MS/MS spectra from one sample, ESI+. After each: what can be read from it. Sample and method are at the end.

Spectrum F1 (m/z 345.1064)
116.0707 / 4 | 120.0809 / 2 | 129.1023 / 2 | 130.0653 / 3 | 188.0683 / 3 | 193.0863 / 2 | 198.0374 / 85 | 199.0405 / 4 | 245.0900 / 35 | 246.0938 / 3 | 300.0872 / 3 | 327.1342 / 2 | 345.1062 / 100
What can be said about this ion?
Likely formula C15H18N2O6 ([M+Na]+, ion C15H18N2NaO6+). Class: Carboxylic acids and derivatives. Another ion of the same compound would help confirm this. (p = 0.93). Retention time: 2.5 min.
Peak formulas, by exact mass: m/z 345.1062 precursor; m/z 245.0900 C11H14N2NaO3+; m/z 198.0374 C6H9NNaO5+; m/z 116.0707 C5H10NO2+

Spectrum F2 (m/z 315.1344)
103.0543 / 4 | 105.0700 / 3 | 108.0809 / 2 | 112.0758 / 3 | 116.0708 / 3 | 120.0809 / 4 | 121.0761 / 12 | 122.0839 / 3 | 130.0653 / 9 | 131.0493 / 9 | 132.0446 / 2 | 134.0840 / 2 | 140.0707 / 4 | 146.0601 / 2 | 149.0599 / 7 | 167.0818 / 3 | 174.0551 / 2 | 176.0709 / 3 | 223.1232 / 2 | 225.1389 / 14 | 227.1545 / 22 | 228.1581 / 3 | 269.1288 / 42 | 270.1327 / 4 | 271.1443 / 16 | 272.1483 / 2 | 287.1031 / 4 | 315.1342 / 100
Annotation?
Likely formula C17H18N2O4 ([M+H]+, ion C17H19N2O4+). (p = 0.85). Retention time: 2.5 min.
Peak formulas, by exact mass: m/z 315.1342 precursor; m/z 287.1031 C15H15N2O4+ loss of C2H4; m/z 271.1443 C16H19N2O2+ loss of CO2; m/z 269.1288 C16H17N2O2+ loss of CH2O2; m/z 227.1545 C15H19N2+ loss of C2O4; m/z 225.1389 C15H17N2+ loss of C2H2O4; m/z 223.1232 C15H15N2+ loss of C2H4O4; m/z 176.0709 C10H10NO2+; m/z 174.0551 C10H8NO2+; m/z 167.0818 C8H11N2O2+; m/z 149.0599 C9H9O2+; m/z 146.0601 C9H8NO+; m/z 140.0707 C7H10NO2+; m/z 131.0493 C9H7O+; m/z 130.0653 C9H8N+; m/z 121.0761 C7H9N2+; m/z 116.0708 C5H10NO2+; m/z 112.0758 C6H10NO+; m/z 108.0809 C7H10N+; m/z 105.0700 C8H9+; m/z 103.0543 C8H7+

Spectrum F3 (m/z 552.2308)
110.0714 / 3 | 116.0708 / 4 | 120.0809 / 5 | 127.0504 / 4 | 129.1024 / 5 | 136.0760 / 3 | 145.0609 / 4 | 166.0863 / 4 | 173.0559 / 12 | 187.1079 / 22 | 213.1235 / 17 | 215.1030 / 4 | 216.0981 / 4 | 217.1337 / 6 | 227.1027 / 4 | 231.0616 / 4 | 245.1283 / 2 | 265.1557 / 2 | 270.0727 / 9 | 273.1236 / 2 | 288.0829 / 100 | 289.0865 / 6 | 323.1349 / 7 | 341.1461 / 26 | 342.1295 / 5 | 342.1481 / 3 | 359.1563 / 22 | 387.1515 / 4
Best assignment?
Likely formula C24H33N5O10 ([M+H]+, ion C24H34N5O10+). (p = 0.95). Retention time: 2.5 min.
Peak formulas, by exact mass: m/z 387.1515 C15H23N4O8+; m/z 359.1563 C14H23N4O7+; m/z 342.1295 C14H20N3O7+; m/z 341.1461 C14H21N4O6+; m/z 288.0829 C10H14N3O7+; m/z 270.0727 C10H12N3O6+; m/z 227.1027 C10H15N2O4+; m/z 217.1337 C13H17N2O+; m/z 215.1030 C9H15N2O4+; m/z 213.1235 C10H17N2O3+; m/z 187.1079 C8H15N2O3+; m/z 173.0559 C6H9N2O4+; m/z 129.1024 C6H13N2O+; m/z 127.0504 C5H7N2O2+; m/z 116.0708 C5H10NO2+

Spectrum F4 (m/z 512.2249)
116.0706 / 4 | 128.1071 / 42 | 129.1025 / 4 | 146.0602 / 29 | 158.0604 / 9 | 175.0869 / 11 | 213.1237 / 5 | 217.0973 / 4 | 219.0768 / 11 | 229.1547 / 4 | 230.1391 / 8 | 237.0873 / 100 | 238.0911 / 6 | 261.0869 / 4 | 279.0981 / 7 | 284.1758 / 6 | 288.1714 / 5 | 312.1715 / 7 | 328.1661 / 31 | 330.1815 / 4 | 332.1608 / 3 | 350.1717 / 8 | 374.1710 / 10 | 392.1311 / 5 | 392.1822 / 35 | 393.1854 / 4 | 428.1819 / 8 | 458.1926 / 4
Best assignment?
No annotation. Retention time: 2.2 min.

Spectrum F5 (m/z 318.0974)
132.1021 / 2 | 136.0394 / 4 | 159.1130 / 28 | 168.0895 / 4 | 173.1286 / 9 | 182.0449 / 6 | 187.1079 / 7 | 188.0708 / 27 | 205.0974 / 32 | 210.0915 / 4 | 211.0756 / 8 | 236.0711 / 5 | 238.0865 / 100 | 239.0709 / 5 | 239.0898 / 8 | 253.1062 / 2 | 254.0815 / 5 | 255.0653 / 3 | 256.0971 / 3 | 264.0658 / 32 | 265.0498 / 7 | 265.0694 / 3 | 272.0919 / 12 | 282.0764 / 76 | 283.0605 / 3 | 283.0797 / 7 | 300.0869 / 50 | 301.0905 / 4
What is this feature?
Likely formula C16H15NO6 ([M+H]+, ion C16H16NO6+). (p = 0.92). Retention time: 2.6 min.
Peak formulas, by exact mass: m/z 300.0869 C16H14NO5+ loss of H2O; m/z 282.0764 C16H12NO4+ loss of 2 H2O; m/z 272.0919 C15H14NO4+ loss of CH2O2; m/z 265.0498 C16H9O4+ loss of 2 H2O + NH3; m/z 264.0658 C16H10NO3+ loss of 3 H2O; m/z 254.0815 C15H12NO3+ loss of CH2O2 + H2O; m/z 239.0709 C15H11O3+ loss of CH5NO3; m/z 238.0865 C15H12NO2+ loss of CH4O4; m/z 236.0711 C15H10NO2+ loss of CH6O4; m/z 211.0756 C14H11O2+; m/z 210.0915 C14H12NO+; m/z 188.0708 C11H10NO2+; m/z 182.0449 C8H8NO4+; m/z 136.0394 C7H6NO2+

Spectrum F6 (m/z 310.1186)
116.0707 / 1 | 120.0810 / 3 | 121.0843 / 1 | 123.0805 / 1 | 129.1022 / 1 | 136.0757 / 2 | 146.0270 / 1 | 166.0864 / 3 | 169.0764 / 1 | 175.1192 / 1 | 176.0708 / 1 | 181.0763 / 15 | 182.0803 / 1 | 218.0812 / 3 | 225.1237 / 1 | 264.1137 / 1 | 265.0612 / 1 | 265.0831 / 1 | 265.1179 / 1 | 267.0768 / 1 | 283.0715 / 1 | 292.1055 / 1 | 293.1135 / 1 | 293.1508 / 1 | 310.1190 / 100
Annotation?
Best ion formula, uncertain: C17H16N3O3+. (p = 0.77). Retention time: 2.4 min.
Peak formulas, by exact mass: m/z 310.1190 precursor; m/z 267.0768 C15H11N2O3+ loss of C2H5N; m/z 265.0612 C15H9N2O3+ loss of C2H7N; m/z 264.1137 C16H14N3O+ loss of CH2O2; m/z 218.0812 C12H12NO3+ loss of C5H4N2; m/z 181.0763 C12H9N2+; m/z 176.0708 C10H10NO2+; m/z 169.0764 C11H9N2+; m/z 166.0864 C9H12NO2+; m/z 136.0757 C8H10NO+; m/z 123.0805 C8H11O+; m/z 116.0707 C5H10NO2+

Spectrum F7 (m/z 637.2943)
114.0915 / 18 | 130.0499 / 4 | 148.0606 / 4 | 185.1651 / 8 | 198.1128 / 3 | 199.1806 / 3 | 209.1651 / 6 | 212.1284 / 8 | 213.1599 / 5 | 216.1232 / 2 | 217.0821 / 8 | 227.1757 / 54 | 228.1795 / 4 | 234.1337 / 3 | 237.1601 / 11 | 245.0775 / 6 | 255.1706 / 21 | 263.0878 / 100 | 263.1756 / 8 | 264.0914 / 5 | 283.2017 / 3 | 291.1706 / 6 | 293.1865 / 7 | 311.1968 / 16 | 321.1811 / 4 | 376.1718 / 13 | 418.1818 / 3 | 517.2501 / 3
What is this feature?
No confident match or formula. Retention time: 2.4 min.

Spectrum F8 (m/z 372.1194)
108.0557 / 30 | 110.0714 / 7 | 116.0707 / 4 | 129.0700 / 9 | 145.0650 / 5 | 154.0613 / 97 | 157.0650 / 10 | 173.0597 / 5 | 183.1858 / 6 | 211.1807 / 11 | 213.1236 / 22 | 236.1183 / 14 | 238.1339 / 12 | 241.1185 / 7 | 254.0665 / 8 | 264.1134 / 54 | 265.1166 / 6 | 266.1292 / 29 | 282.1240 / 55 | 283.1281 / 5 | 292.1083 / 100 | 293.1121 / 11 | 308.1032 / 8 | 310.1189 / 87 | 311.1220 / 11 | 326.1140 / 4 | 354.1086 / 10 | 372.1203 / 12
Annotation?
Likely formula C18H17N3O6 ([M+H]+, ion C18H18N3O6+). (p = 0.75). Retention time: 2.4 min.
Peak formulas, by exact mass: m/z 372.1203 precursor; m/z 354.1086 C18H16N3O5+ loss of H2O; m/z 326.1140 C17H16N3O4+ loss of CH2O2; m/z 310.1189 C17H16N3O3+ loss of CH2O3; m/z 308.1032 C17H14N3O3+ loss of CH2O2 + H2O; m/z 292.1083 C17H14N3O2+ loss of CH4O4; m/z 282.1240 C16H16N3O2+ loss of C2H2O4; m/z 266.1292 C16H16N3O+; m/z 264.1134 C16H14N3O+; m/z 254.0665 C11H12NO6+; m/z 238.1339 C15H16N3+; m/z 236.1183 C15H14N3+; m/z 173.0597 C11H9O2+; m/z 157.0650 C11H9O+; m/z 154.0613 C6H8N3O2+; m/z 145.0650 C10H9O+; m/z 129.0700 C10H9+; m/z 116.0707 C5H10NO2+; m/z 110.0714 C5H8N3+; m/z 108.0557 C5H6N3+

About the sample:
Sample origin: Brevibacillus sp. CF112
MS platform: Q Exactive
Preparation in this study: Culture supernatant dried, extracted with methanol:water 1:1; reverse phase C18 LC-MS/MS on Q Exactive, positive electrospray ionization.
Sample: extract: methanol-water (1:1); material: culture supernatant; strain: Brevibacillus sp. CF112; method: C18 reverse phase, positive mode, Q Exactive; medium: R2A
Project: Populus trees 153 microbial isolates
